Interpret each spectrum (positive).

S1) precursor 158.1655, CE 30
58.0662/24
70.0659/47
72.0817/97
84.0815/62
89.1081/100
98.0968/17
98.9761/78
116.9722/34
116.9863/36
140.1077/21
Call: Ion C8H20N3+, likely [M+H]+ of C8H19N3; structure open. Elutes at 0.8 min.
Chance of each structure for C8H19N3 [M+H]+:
- N'-[3-(aziridin-1-yl)propyl]propane-1,3-diamine, NCCCNCCCN1CC1: 0.20
- NCC=CCNCCCCN (in silico): 0.12
- something else: 0.68

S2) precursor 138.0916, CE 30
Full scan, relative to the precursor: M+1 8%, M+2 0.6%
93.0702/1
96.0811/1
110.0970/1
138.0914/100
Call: Assigned ions: 110.0970 C7H12N+, 93.0702 C7H9+. Ion formula C8H12NO+; adduct and structure open. Elutes at 0.8 min.

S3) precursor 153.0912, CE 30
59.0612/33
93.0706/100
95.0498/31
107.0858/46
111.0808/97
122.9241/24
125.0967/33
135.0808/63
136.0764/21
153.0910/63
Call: Fragments: 135.0808 C9H11O+, 111.0808 C7H11O+, 93.0706 C7H9+. Ion formula C9H13O2+; adduct and structure open. Elutes at 0.8 min.

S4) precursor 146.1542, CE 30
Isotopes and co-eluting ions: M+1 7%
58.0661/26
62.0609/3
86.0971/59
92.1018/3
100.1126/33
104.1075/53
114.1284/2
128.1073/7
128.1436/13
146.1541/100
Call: Ion C8H20NO+, likely [M+H]+ of C8H19NO; structure open. Class: Organonitrogen compounds. Elutes at 0.8 min.
Chance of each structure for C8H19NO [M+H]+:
- N-ethyl-N-propylpropan-1-amine oxide, CCC[N+]([O-])(CC)CCC: 0.31
- CCCC[N+](C)([O-])CCC (in silico): 0.06
- something else: 0.63

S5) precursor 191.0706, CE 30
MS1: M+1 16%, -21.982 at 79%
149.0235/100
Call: Ion formula C11H11O3+; adduct and structure open. Elutes at 0.8 min.

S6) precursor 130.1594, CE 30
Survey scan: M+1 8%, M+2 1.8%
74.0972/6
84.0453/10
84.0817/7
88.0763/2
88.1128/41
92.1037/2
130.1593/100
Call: Ion formula C8H20N+; adduct and structure open. Class: Organonitrogen compounds. Elutes at 0.8 min.

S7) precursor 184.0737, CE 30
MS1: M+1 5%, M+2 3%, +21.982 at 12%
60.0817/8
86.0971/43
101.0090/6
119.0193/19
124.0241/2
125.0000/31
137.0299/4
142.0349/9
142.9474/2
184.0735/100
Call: Ion formula C5H15NO4P+; adduct and structure open. Elutes at 0.8 min.

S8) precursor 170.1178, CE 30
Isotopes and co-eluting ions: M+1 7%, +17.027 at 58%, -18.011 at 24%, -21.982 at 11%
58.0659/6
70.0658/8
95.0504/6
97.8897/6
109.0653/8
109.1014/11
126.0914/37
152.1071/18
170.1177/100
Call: Ion formula C9H16NO2+; adduct and structure open. Elutes at 0.8 min.

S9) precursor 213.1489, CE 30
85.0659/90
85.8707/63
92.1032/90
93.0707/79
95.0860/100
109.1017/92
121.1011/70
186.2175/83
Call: Fragments: 109.1017 C8H13+, 95.0860 C7H11+, 85.0659 C5H9O+. Ion formula C12H21O3+; adduct and structure open. Elutes at 0.9 min.

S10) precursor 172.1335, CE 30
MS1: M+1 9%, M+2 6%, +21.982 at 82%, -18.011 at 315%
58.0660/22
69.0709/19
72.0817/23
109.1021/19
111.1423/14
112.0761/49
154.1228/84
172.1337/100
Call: Fragments: 154.1228 C9H16NO+, 112.0761 C6H10NO+, 72.0817 C4H10N+, 58.0660 C3H8N+. Ion formula C9H18NO2+; adduct and structure open. Elutes at 0.9 min.

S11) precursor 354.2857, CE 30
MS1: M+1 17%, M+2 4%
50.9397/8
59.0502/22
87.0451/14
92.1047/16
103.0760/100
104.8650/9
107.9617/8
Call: Ion C17H40NO6+, likely [M+NH4]+ of C17H36O6; structure open. Elutes at 0.9 min.
Chance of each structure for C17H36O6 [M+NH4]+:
- CCCCOCCOCCOCOCCOCCOCCCC: 0.32
- something else: 0.68

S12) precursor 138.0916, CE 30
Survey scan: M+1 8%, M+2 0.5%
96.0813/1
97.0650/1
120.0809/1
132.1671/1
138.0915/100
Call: Ion formula C8H12NO+; adduct and structure open. Elutes at 0.9 min.

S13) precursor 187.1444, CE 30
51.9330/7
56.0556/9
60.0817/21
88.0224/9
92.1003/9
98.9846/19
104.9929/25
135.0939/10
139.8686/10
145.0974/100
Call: Ion formula C9H19N2O2+; adduct and structure open. Another ion of the same compound would help confirm this. Elutes at 1.0 min.

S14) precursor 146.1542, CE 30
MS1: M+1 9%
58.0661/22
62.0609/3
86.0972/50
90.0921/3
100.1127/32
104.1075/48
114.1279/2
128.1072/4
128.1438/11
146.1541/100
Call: Main product ions: 104.1075 C5H14NO+, 100.1127 C6H14N+, 86.0972 C5H12N+, 58.0661 C3H8N+. Ion C8H20NO+, likely [M+H]+ of C8H19NO; structure open. Elutes at 1.0 min.
Chance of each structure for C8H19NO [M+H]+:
- N-ethyl-N-propylpropan-1-amine oxide, CCC[N+]([O-])(CC)CCC: 0.31
- CCCC[N+](C)([O-])CCC (in silico): 0.06
- something else: 0.63

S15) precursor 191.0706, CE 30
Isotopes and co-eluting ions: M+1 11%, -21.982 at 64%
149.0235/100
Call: Ion formula C11H11O3+; adduct and structure open. Elutes at 1.0 min.

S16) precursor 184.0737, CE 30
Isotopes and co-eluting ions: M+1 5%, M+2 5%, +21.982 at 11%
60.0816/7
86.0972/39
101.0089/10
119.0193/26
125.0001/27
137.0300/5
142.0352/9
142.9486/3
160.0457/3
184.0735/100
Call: Main product ions: 125.0001 C2H6O4P+, 86.0972 C5H12N+, 60.0816 C3H10N+. Ion formula C5H15NO4P+; adduct and structure open. Elutes at 1.0 min.

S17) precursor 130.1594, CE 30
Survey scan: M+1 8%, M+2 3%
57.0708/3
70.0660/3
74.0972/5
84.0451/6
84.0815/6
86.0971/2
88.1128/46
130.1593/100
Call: Ion formula C8H20N+; adduct and structure open. Elutes at 1.0 min.

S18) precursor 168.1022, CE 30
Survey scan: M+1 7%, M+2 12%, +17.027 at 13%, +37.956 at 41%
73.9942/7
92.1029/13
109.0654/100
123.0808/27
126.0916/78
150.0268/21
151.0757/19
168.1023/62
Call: Fragments: 151.0757 C9H11O2+, 126.0916 C7H12NO+, 123.0808 C8H11O+, 109.0654 C7H9O+. Ion C9H14NO2+, likely [M+H]+ of C9H13NO2; structure open. Elutes at 1.0 min.
Chance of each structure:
- Azaspirodecanedione, O=C1CC2(CCCC2)CC(=O)N1 as [M+H]+: 0.48
- p-Tolyl acetate, CC(=O)Oc1ccc(C)cc1 as [M+NH4]+: 0.12
- o-Tolyl acetate, CC(=O)Oc1ccccc1C as [M+NH4]+: 0.04
- something else: 0.36

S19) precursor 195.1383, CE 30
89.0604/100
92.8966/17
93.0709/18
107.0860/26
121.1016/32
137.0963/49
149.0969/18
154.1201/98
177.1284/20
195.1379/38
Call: Peaks explained: 137.0963 C9H13O+, 121.1016 C9H13+. Ion C12H19O2+, likely [M+H]+ of C12H18O2; structure open. Elutes at 1.0 min.
Chance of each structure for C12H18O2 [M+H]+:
- C=C(C)C1CC=C(C)C(OC(C)=O)C1: 0.10
- something else: 0.90

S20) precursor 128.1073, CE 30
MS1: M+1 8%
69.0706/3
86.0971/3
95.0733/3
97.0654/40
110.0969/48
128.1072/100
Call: Peaks explained: 110.0969 C7H12N+, 97.0654 C6H9O+, 86.0971 C5H12N+, 69.0706 C5H9+. Ion C7H14NO+, likely [M+H]+ of C7H13NO; structure open. Elutes at 1.1 min.
Chance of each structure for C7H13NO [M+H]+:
- 5-methyliminohexan-2-one, CN=C(C)CCC(C)=O: 0.21
- something else: 0.79

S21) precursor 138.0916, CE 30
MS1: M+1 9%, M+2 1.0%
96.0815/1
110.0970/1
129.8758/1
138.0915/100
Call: Fragment formulas: 110.0970 C7H12N+, 96.0815 C6H10N+. Ion formula C8H12NO+; adduct and structure open. Elutes at 1.1 min.
Chance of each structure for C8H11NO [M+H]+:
- 4,5-dimethyl-1,3-dihydroazepin-2-one, CC1=C(C)CC(=O)NC=C1: 0.06
- N-cyclohexa-1,5-dien-1-yl-N-methylformamide, CN(C=O)C1=CCCC=C1: 0.03
- 6-prop-2-enyl-3,4-dihydro-1H-pyridin-2-one, C=CCC1=CCCC(=O)N1: 0.03
- something else: 0.88

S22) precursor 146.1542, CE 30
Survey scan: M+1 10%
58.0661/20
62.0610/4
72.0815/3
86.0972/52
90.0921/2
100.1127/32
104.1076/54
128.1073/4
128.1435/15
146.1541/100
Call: Ion C8H20NO+, likely [M+H]+ of C8H19NO; structure open. Elutes at 1.1 min.
Chance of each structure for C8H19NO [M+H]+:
- N-ethyl-N-propylpropan-1-amine oxide, CCC[N+]([O-])(CC)CCC: 0.31
- CCCC[N+](C)([O-])CCC (in silico): 0.06
- something else: 0.63

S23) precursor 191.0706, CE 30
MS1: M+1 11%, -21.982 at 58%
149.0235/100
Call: Ion formula C11H11O3+; adduct and structure open. Elutes at 1.1 min.

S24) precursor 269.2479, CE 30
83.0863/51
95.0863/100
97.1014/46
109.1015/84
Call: Ion formula C17H33O2+; adduct and structure open. Elutes at 1.1 min.

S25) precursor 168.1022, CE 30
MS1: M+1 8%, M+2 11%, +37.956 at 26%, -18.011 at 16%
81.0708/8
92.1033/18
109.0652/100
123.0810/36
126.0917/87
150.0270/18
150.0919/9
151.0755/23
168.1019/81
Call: Ion C9H14NO2+, likely [M+H]+ of C9H13NO2; structure open. Elutes at 1.2 min.
Chance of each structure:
- Azaspirodecanedione, O=C1CC2(CCCC2)CC(=O)N1 as [M+H]+: 0.48
- p-Tolyl acetate, CC(=O)Oc1ccc(C)cc1 as [M+NH4]+: 0.12
- o-Tolyl acetate, CC(=O)Oc1ccccc1C as [M+NH4]+: 0.04
- something else: 0.36

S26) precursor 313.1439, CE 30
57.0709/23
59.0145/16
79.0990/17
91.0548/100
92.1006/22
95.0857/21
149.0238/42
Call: Peaks explained: 149.0238 C8H5O3+, 91.0548 C7H7+. [M+H]+ of C19H20O4: Benzyl butyl phthalate, CCCCOC(=O)c1ccccc1C(=O)OCc1ccccc1, or an isomer much like it. Elutes at 1.2 min.
Chance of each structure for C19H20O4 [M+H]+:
- Benzyl butyl phthalate, CCCCOC(=O)c1ccccc1C(=O)OCc1ccccc1: 0.90
- something else: 0.10

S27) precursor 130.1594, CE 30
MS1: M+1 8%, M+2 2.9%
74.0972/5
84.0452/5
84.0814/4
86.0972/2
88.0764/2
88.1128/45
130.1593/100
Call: Ion formula C8H20N+; adduct and structure open. Class: Organonitrogen compounds. Elutes at 1.2 min.

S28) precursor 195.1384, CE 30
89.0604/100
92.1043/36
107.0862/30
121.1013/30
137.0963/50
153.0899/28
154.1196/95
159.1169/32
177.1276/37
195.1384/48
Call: Ion C12H19O2+, likely [M+H]+ of C12H18O2; structure open. Elutes at 1.2 min.
Chance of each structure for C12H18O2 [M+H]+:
- C=C(C)C1CC=C(C)C(OC(C)=O)C1: 0.10
- something else: 0.90

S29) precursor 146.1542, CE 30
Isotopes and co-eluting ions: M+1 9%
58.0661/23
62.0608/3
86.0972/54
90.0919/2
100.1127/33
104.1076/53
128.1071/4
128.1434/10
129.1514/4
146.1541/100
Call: Ion C8H20NO+, likely [M+H]+ of C8H19NO; structure open. Elutes at 1.3 min.
Chance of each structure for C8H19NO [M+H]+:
- N-ethyl-N-propylpropan-1-amine oxide, CCC[N+]([O-])(CC)CCC: 0.31
- CCCC[N+](C)([O-])CCC (in silico): 0.06
- something else: 0.63

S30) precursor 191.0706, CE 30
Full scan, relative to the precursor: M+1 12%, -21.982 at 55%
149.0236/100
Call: Ion formula C11H11O3+; adduct and structure open. Elutes at 1.3 min.

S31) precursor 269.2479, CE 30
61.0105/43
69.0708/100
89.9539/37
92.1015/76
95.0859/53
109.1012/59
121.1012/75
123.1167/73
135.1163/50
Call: Assigned ions: 121.1012 C9H13+, 69.0708 C5H9+. Ion formula C17H33O2+; adduct and structure open. Elutes at 1.3 min.

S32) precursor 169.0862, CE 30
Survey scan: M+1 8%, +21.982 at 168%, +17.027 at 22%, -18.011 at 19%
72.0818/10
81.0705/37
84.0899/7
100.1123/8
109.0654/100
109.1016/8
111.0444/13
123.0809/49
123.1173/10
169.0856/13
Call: Ion C9H13O3+, likely [M+H]+ of C9H12O3; structure open. Elutes at 1.3 min.
Chance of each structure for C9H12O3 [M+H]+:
- 3-methyl-2-(3-oxobutyl)-2H-furan-5-one, CC(=O)CCC1OC(=O)C=C1C: 0.40
- 3,5-dimethyl-5-(2-oxopropyl)furan-2-one, CC(=O)CC1(C)C=C(C)C(=O)O1: 0.10
- CC(=O)CCC1=C(C)COC1=O (in silico): 0.05
- something else: 0.45

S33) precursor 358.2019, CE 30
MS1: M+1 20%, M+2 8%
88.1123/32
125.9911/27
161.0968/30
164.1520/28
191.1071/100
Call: Peaks explained: 191.1071 C12H15O2+, 161.0968 C11H13O+. Ion formula C21H28NO4+; adduct and structure open. Class: Benzene and substituted derivatives. Elutes at 1.4 min.

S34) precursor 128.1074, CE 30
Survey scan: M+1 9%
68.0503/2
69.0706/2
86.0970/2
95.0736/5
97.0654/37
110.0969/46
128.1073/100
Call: Ion formula C7H14NO+; adduct and structure open. Elutes at 1.4 min.

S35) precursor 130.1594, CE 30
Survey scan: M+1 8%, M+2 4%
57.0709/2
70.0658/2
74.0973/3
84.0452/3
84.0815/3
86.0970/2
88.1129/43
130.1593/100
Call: Main product ions: 88.1129 C5H14N+, 86.0970 C5H12N+, 74.0973 C4H12N+, 57.0709 C4H9+. Ion formula C8H20N+; adduct and structure open. Class: Organonitrogen compounds. Elutes at 1.4 min.

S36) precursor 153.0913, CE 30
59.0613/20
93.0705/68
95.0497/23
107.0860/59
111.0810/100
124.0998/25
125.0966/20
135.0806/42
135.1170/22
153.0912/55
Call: Ion formula C9H13O2+; adduct and structure open. Elutes at 1.4 min.

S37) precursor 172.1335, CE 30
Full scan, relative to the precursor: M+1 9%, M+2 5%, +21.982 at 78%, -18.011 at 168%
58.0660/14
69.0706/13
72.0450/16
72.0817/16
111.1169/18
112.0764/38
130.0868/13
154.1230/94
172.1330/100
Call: Fragment formulas: 154.1230 C9H16NO+, 112.0764 C6H10NO+, 111.1169 C8H15+. Ion formula C9H18NO2+; adduct and structure open. Elutes at 1.4 min.

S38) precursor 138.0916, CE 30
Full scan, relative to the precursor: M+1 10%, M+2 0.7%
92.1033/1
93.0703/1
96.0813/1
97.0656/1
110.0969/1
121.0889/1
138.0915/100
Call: Assigned ions: 110.0969 C7H12N+, 97.0656 C6H9O+, 96.0813 C6H10N+, 93.0703 C7H9+. Ion formula C8H12NO+; adduct and structure open. Elutes at 1.4 min.

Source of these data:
Species: Homo sapiens
Instrument: Thermo Q Exactive Orbitrap
Material: melanoma cells
Extract: methanol
Method: positive ion mode, C18 reversed phase
Strain: A375
Sample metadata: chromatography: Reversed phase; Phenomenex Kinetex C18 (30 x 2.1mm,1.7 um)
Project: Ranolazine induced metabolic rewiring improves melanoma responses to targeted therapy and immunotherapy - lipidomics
